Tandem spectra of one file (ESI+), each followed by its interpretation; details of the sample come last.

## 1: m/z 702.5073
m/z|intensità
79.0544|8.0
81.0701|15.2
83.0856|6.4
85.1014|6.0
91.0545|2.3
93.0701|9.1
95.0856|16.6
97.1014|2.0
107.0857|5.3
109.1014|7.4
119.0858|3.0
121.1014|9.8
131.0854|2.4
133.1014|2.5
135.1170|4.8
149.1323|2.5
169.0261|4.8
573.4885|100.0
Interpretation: The ion is C38H73NO8P+. Class: Glycerophospholipids. (p = 0.99). RT 404 s.
Assigned peaks: 79.0544 C6H7+ | 81.0701 C6H9+ | 83.0856 C6H11+ | 85.1014 C6H13+ | 93.0701 C7H9+ | 95.0856 C7H11+ | 107.0857 C8H11+ | 109.1014 C8H13+ | 121.1014 C9H13+ | 135.1170 C10H15+ | 169.0261 C4H10O5P+ | 573.4885 C37H65O4+

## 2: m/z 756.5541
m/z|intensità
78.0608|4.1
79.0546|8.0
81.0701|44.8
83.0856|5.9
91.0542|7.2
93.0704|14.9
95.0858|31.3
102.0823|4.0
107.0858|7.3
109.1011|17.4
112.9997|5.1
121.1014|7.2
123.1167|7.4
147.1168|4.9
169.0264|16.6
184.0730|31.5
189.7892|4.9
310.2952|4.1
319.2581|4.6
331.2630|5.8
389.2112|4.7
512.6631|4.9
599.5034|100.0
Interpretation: The ion is C42H79NO8P+. Class: Glycerophospholipids. (p = 0.93). RT 407 s.
Assigned peaks: 79.0546 C6H7+ | 81.0701 C6H9+ | 83.0856 C6H11+ | 91.0542 C7H7+ | 93.0704 C7H9+ | 95.0858 C7H11+ | 107.0858 C8H11+ | 109.1011 C8H13+ | 112.9997 CH6O4P+ | 121.1014 C9H13+ | 123.1167 C9H15+ | 147.1168 C11H15+ | 169.0264 C4H10O5P+ | 184.0730 C5H15NO4P+ | 331.2630 C22H35O2+ | 599.5034 C39H67O4+

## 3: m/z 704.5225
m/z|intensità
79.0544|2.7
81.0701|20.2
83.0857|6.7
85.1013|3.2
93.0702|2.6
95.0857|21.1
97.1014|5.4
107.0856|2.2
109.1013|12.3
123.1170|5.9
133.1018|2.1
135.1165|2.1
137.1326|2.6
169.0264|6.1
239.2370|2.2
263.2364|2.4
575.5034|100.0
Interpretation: The ion is C38H75NO8P+. Class: Glycerophospholipids. (p = 1.00). RT 380 s.
Assigned peaks: 81.0701 C6H9+ | 83.0857 C6H11+ | 95.0857 C7H11+ | 97.1014 C7H13+ | 109.1013 C8H13+ | 123.1170 C9H15+ | 169.0264 C4H10O5P+ | 575.5034 C37H67O4+

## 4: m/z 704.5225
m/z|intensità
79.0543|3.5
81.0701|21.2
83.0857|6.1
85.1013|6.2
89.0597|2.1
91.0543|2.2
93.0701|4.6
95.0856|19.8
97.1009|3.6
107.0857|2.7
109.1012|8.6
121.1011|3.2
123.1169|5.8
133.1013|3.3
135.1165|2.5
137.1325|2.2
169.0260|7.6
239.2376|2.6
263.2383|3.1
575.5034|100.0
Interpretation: The ion is C38H75NO8P+. (p = 1.00). RT 341 s.
Assigned peaks: 81.0701 C6H9+ | 83.0857 C6H11+ | 85.1013 C6H13+ | 93.0701 C7H9+ | 95.0856 C7H11+ | 109.1012 C8H13+ | 123.1169 C9H15+ | 169.0260 C4H10O5P+ | 575.5034 C37H67O4+

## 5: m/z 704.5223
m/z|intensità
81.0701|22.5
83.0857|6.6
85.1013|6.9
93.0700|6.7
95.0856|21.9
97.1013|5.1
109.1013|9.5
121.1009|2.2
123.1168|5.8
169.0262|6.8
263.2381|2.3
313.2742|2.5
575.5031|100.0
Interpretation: The ion is C38H75NO8P+. Class: Glycerophospholipids. (p = 1.00). RT 409 s.
Assigned peaks: 81.0701 C6H9+ | 83.0857 C6H11+ | 85.1013 C6H13+ | 93.0700 C7H9+ | 95.0856 C7H11+ | 97.1013 C7H13+ | 109.1013 C8H13+ | 123.1168 C9H15+ | 169.0262 C4H10O5P+ | 575.5031 C37H67O4+

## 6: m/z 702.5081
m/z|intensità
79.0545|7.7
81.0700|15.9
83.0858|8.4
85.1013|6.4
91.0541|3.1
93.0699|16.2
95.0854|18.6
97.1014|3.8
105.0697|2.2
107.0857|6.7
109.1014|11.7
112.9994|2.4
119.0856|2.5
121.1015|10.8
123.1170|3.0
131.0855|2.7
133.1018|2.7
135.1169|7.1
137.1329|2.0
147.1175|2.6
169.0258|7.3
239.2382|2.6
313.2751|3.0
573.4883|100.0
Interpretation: The ion is C38H73NO8P+. (p = 0.99). RT 390 s.
Assigned peaks: 79.0545 C6H7+ | 81.0700 C6H9+ | 83.0858 C6H11+ | 85.1013 C6H13+ | 93.0699 C7H9+ | 95.0854 C7H11+ | 107.0857 C8H11+ | 109.1014 C8H13+ | 121.1015 C9H13+ | 135.1169 C10H15+ | 169.0258 C4H10O5P+ | 573.4883 C37H65O4+

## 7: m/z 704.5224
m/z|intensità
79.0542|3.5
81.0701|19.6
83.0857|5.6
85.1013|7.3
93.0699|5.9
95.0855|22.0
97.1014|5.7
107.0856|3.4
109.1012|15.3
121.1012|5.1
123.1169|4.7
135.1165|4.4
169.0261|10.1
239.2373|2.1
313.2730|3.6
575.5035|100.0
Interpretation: The ion is C38H75NO8P+. (p = 1.00). RT 385 s.
Assigned peaks: 81.0701 C6H9+ | 83.0857 C6H11+ | 85.1013 C6H13+ | 93.0699 C7H9+ | 95.0855 C7H11+ | 97.1014 C7H13+ | 109.1012 C8H13+ | 121.1012 C9H13+ | 123.1169 C9H15+ | 135.1165 C10H15+ | 169.0261 C4H10O5P+ | 575.5035 C37H67O4+

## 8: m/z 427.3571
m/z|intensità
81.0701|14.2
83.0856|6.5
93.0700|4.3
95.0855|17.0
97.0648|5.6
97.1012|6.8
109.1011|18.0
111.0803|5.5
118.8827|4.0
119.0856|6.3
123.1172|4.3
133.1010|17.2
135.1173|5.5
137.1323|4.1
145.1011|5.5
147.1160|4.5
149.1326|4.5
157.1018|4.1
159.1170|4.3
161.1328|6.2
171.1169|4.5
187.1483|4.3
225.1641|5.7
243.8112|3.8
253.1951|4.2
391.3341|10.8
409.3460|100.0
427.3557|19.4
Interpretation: The ion is C29H47O2+. (p = 0.99). RT 352 s.
Assigned peaks: 81.0701 C6H9+ | 83.0856 C6H11+ | 93.0700 C7H9+ | 95.0855 C7H11+ | 97.0648 C6H9O+ | 97.1012 C7H13+ | 109.1011 C8H13+ | 111.0803 C7H11O+ | 119.0856 C9H11+ | 123.1172 C9H15+ | 133.1010 C10H13+ | 135.1173 C10H15+ | 137.1323 C10H17+ | 145.1011 C11H13+ | 147.1160 C11H15+ | 149.1326 C11H17+ | 157.1018 C12H13+ | 159.1170 C12H15+ | 161.1328 C12H17+ | 171.1169 C13H15+ | 187.1483 C14H19+ | 225.1641 C17H21+ | 253.1951 C19H25+ | 391.3341 C29H43+ | 409.3460 C29H45O+ | 427.3557 C29H47O2+ precursor

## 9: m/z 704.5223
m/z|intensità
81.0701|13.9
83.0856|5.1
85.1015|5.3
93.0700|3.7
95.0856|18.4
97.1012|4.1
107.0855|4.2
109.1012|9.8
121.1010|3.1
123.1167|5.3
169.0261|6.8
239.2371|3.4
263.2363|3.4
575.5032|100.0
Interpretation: The ion is C38H75NO8P+. (p = 1.00). RT 369 s.
Assigned peaks: 81.0701 C6H9+ | 83.0856 C6H11+ | 85.1015 C6H13+ | 95.0856 C7H11+ | 97.1012 C7H13+ | 107.0855 C8H11+ | 109.1012 C8H13+ | 123.1167 C9H15+ | 169.0261 C4H10O5P+ | 575.5032 C37H67O4+

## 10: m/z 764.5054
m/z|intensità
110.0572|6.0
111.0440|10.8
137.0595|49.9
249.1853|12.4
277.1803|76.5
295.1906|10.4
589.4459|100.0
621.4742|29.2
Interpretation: Not annotated. RT 376 s.

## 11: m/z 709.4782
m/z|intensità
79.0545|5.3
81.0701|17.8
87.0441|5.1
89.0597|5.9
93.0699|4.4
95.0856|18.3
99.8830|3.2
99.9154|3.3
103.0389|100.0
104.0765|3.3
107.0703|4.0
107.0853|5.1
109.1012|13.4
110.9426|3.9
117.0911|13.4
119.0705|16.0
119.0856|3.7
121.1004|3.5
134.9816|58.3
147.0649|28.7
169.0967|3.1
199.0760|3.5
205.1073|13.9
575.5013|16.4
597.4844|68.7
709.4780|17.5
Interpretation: [M+Na]+ of C38H71O8P: CCCCCC=CCC=CCCCCCCCC(=O)OC(COC(=O)CCCCCCCCCCCCCCC)COP(=O)(O)OC, or an isomer much like it. Class: Glycerophospholipids. (p = 0.90). RT 340 s.
Assigned peaks: 79.0545 C6H7+ | 81.0701 C6H9+ | 87.0441 C4H7O2+ | 93.0699 C7H9+ | 95.0856 C7H11+ | 103.0389 C4H7O3+ | 107.0703 C4H11O3+ | 107.0853 C8H11+ | 109.1012 C8H13+ | 117.0911 C6H13O2+ | 119.0705 C5H11O3+ | 134.9816 CH5NaO4P+ | 147.0649 C6H11O4+ | 205.1073 C9H17O5+ | 709.4780 C38H71NaO8P+ precursor
Candidates for C38H71O8P [M+Na]+, with the chance of each: CCCCCC=CCC=CCCCCCCCCCC(=O)OC(COC(=O)CCCCCCCCCCCCC)COP(=O)(O)OC: 15% | CCCCCC=CCC=CCCCCCCCC(=O)OC(COC(=O)CCCCCCCCCCCCCCC)COP(=O)(O)OC: 11% | CCCCCC=CCCCCCCCC(=O)OCC(COP(=O)(O)OC)OC(=O)CCCCCCCC=CCCCCCCCCC: 7% | CCCCC=CCC=CCCCCCCCC(=O)OC(COC(=O)CCCCCCCCCCCCCCCC)COP(=O)(O)OC: 7% | CCCC=CCC=CCCCCCCCC(=O)OC(COC(=O)CCCCCCCCCCCCCCCCC)COP(=O)(O)OC: 3% | none of these: 57%

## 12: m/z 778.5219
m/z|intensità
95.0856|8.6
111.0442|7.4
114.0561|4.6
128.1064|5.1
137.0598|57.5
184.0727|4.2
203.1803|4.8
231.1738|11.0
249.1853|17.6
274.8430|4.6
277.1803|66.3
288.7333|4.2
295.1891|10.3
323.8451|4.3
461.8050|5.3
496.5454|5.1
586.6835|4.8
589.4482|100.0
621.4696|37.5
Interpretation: Not annotated. RT 379 s.

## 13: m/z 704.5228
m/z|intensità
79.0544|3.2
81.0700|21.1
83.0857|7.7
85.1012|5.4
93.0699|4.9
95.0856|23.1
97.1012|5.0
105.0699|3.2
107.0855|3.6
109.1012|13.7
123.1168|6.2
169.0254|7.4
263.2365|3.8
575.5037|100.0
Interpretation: The ion is C38H75NO8P+. (p = 1.00). RT 347 s.
Assigned peaks: 81.0700 C6H9+ | 83.0857 C6H11+ | 85.1012 C6H13+ | 93.0699 C7H9+ | 95.0856 C7H11+ | 97.1012 C7H13+ | 109.1012 C8H13+ | 123.1168 C9H15+ | 169.0254 C4H10O5P+ | 575.5037 C37H67O4+

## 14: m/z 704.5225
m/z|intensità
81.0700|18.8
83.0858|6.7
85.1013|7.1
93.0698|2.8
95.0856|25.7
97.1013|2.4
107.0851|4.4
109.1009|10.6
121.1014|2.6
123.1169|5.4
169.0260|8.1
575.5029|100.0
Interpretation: The ion is C38H75NO8P+. (p = 1.00). RT 353 s.
Assigned peaks: 81.0700 C6H9+ | 83.0858 C6H11+ | 85.1013 C6H13+ | 95.0856 C7H11+ | 107.0851 C8H11+ | 109.1009 C8H13+ | 123.1169 C9H15+ | 169.0260 C4H10O5P+ | 575.5029 C37H67O4+

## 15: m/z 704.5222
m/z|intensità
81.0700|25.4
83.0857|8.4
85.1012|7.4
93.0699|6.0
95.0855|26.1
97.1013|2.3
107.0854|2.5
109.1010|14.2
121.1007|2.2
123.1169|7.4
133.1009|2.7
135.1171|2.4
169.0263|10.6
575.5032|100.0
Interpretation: The ion is C38H75NO8P+. (p = 1.00). RT 364 s.
Assigned peaks: 81.0700 C6H9+ | 83.0857 C6H11+ | 85.1012 C6H13+ | 93.0699 C7H9+ | 95.0855 C7H11+ | 109.1010 C8H13+ | 123.1169 C9H15+ | 169.0263 C4H10O5P+ | 575.5032 C37H67O4+

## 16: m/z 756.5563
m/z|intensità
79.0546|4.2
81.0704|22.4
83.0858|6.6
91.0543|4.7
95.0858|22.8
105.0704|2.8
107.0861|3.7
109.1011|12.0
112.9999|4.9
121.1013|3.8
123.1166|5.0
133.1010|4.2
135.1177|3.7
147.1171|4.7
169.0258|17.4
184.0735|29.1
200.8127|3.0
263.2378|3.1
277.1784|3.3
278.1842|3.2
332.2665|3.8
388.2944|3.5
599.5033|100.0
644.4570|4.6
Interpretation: The ion is C42H79NO8P+. (p = 0.93). RT 410 s.
Assigned peaks: 79.0546 C6H7+ | 81.0704 C6H9+ | 83.0858 C6H11+ | 91.0543 C7H7+ | 95.0858 C7H11+ | 109.1011 C8H13+ | 112.9999 CH6O4P+ | 123.1166 C9H15+ | 133.1010 C10H13+ | 147.1171 C11H15+ | 169.0258 C4H10O5P+ | 184.0735 C5H15NO4P+ | 599.5033 C39H67O4+

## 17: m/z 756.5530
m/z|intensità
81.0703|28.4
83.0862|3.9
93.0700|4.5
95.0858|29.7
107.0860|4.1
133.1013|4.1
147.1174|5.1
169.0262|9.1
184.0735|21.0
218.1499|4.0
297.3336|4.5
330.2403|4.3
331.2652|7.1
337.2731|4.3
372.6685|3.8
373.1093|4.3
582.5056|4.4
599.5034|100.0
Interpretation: The ion is C42H79NO8P+. (p = 0.93). RT 402 s.
Assigned peaks: 81.0703 C6H9+ | 93.0700 C7H9+ | 95.0858 C7H11+ | 107.0860 C8H11+ | 133.1013 C10H13+ | 147.1174 C11H15+ | 169.0262 C4H10O5P+ | 184.0735 C5H15NO4P+ | 331.2652 C22H35O2+ | 337.2731 C21H37O3+ | 599.5034 C39H67O4+

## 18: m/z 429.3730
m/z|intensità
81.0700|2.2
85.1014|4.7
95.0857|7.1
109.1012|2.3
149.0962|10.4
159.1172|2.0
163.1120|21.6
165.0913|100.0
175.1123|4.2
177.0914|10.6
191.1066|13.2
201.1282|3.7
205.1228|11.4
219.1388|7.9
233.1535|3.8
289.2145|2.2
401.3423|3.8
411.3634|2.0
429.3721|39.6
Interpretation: The ion is C29H49O2+. (p = 0.99). RT 387 s.
Assigned peaks: 85.1014 C6H13+ | 95.0857 C7H11+ | 149.0962 C10H13O+ | 163.1120 C11H15O+ | 165.0913 C10H13O2+ | 175.1123 C12H15O+ | 177.0914 C11H13O2+ | 191.1066 C12H15O2+ | 205.1228 C13H17O2+ | 219.1388 C14H19O2+ | 429.3721 C29H49O2+ precursor

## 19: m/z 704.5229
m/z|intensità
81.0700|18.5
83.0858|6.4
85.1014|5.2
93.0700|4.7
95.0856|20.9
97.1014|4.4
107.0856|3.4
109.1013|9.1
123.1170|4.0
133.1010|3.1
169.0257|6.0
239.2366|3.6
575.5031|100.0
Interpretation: The ion is C38H75NO8P+. Class: Glycerophospholipids. (p = 1.00). RT 359 s.
Assigned peaks: 81.0700 C6H9+ | 83.0858 C6H11+ | 85.1014 C6H13+ | 93.0700 C7H9+ | 95.0856 C7H11+ | 97.1014 C7H13+ | 109.1013 C8H13+ | 123.1170 C9H15+ | 169.0257 C4H10O5P+ | 575.5031 C37H67O4+

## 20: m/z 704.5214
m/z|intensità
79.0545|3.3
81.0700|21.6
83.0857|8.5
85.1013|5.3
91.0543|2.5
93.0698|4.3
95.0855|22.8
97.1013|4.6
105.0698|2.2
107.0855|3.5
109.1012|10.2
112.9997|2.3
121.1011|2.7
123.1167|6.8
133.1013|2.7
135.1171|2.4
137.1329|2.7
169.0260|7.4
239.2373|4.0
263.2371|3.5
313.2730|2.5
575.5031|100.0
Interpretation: The ion is C38H75NO8P+. (p = 1.00). RT 336 s.
Assigned peaks: 81.0700 C6H9+ | 83.0857 C6H11+ | 85.1013 C6H13+ | 93.0698 C7H9+ | 95.0855 C7H11+ | 97.1013 C7H13+ | 109.1012 C8H13+ | 123.1167 C9H15+ | 169.0260 C4H10O5P+ | 575.5031 C37H67O4+

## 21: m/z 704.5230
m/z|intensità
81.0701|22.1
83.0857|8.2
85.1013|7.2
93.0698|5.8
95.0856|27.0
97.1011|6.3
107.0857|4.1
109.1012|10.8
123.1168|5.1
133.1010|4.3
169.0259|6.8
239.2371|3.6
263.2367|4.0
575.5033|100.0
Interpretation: The ion is C38H75NO8P+. (p = 1.00). RT 375 s.
Assigned peaks: 81.0701 C6H9+ | 83.0857 C6H11+ | 85.1013 C6H13+ | 93.0698 C7H9+ | 95.0856 C7H11+ | 97.1011 C7H13+ | 107.0857 C8H11+ | 109.1012 C8H13+ | 123.1168 C9H15+ | 133.1010 C10H13+ | 169.0259 C4H10O5P+ | 575.5033 C37H67O4+

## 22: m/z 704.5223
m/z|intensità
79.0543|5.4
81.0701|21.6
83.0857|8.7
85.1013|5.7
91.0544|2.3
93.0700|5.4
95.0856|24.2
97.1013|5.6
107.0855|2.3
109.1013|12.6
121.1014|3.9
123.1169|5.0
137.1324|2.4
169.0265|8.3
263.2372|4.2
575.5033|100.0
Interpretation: The ion is C38H75NO8P+. (p = 1.00). RT 403 s.
Assigned peaks: 79.0543 C6H7+ | 81.0701 C6H9+ | 83.0857 C6H11+ | 85.1013 C6H13+ | 93.0700 C7H9+ | 95.0856 C7H11+ | 97.1013 C7H13+ | 109.1013 C8H13+ | 123.1169 C9H15+ | 169.0265 C4H10O5P+ | 263.2372 C18H31O+ | 575.5033 C37H67O4+

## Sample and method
Sample origin: Cucumis melo
Acquired on: Q Exactive
Study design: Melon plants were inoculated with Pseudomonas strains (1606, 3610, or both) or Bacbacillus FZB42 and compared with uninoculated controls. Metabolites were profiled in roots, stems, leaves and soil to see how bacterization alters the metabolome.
Material: stem 5
Treatment: uninoculated control
Study: bacterized plants
